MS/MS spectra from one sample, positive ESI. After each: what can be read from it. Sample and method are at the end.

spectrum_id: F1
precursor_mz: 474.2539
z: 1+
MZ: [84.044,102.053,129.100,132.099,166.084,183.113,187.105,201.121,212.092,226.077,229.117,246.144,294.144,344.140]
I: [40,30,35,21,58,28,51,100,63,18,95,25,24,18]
ion: ["C4H6NO+",null,null,null,"C9H12NO2+",null,"C8H15N2O3+","C9H17N2O3+",null,null,"C10H17N2O4+",null,null,"C14H22N3O7+"]
ID: The ion is C20H36N5O8+. Retention time: 3.0 min.

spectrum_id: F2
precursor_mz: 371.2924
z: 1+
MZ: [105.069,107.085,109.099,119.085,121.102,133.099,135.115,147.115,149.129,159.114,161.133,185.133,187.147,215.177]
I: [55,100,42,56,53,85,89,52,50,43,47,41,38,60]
ion: ["C8H9+","C8H11+","C8H13+","C9H11+",null,"C10H13+","C10H15+","C11H15+",null,"C12H15+",null,null,"C14H19+","C16H23+"]
ID: The ion is C25H39O2+. Likely class: Steroids and steroid derivatives. Retention time: 7.2 min.

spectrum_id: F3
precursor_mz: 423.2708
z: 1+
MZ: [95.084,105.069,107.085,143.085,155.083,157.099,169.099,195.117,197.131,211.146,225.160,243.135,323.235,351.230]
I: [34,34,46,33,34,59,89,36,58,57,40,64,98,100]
ion: ["C7H11+","C8H9+","C8H11+","C11H11+","C12H11+","C12H13+","C13H13+","C15H15+","C15H17+","C16H19+","C17H21+",null,"C23H31O+","C24H31O2+ (H8O4 lost)"]
ID: Best ion formula, uncertain: C24H39O6+. Likely class: Steroids and steroid derivatives. Retention time: 4.8 min.

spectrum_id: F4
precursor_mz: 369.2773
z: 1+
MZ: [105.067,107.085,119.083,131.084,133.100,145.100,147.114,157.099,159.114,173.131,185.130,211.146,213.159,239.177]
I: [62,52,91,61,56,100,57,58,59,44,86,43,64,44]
ion: [null,"C8H11+","C9H11+","C10H11+","C10H13+","C11H13+","C11H15+","C12H13+","C12H15+","C13H17+","C14H17+","C16H19+",null,"C18H23+"]
ID: The ion is C25H37O2+. Likely class: Steroids and steroid derivatives. May be an in-source fragment. Retention time: 6.2 min.

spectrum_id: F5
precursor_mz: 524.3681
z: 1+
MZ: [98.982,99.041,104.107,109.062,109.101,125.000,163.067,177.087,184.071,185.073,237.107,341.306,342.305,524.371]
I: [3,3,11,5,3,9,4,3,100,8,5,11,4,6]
ion: [null,null,"C5H14NO+",null,null,"C2H6O4P+",null,null,"C5H15NO4P+",null,null,null,null,"precursor"]
ID: Level 3: LPC 18:0 | C26H54NO7P | [M+H]+. The spectrum gives chain length, not branching or attachment site. Retention time: 7.4 min.

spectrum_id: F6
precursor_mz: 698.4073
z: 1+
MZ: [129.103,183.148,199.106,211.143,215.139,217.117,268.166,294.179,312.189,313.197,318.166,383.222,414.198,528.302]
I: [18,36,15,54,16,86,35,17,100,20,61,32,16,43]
ion: [null,"C10H19N2O+","C9H15N2O3+","C11H19N2O2+",null,null,null,"C15H24N3O3+",null,null,null,null,null,null]
ID: Ion C32H56N7O10+, likely [M+H]+ of C32H55N7O10; structure open. Likely class: Polypeptides. Retention time: 3.1 min.

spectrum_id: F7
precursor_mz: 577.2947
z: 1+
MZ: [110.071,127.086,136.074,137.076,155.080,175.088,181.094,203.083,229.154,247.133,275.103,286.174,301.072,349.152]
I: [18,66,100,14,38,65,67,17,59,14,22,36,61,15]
ion: ["C5H8N3+","C6H11N2O+","C8H10NO+",null,"C7H11N2O2+",null,"C9H13N2O2+","C16H11+","C11H21N2O3+",null,null,"C13H24N3O4+",null,null]
ID: Ion C27H41N6O8+, likely [M+H]+ of C27H40N6O8; structure open. Likely class: Polypeptides. Retention time: 3.2 min.

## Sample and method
Organism: Mus musculus
MS platform: maXis
Preparation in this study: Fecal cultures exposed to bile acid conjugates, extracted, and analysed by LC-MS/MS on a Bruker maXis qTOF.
Dose: 50 uM
Material: fecal culture
Treatment: Gly-conjugated bile acid
Method: LC-MS maXis
Project: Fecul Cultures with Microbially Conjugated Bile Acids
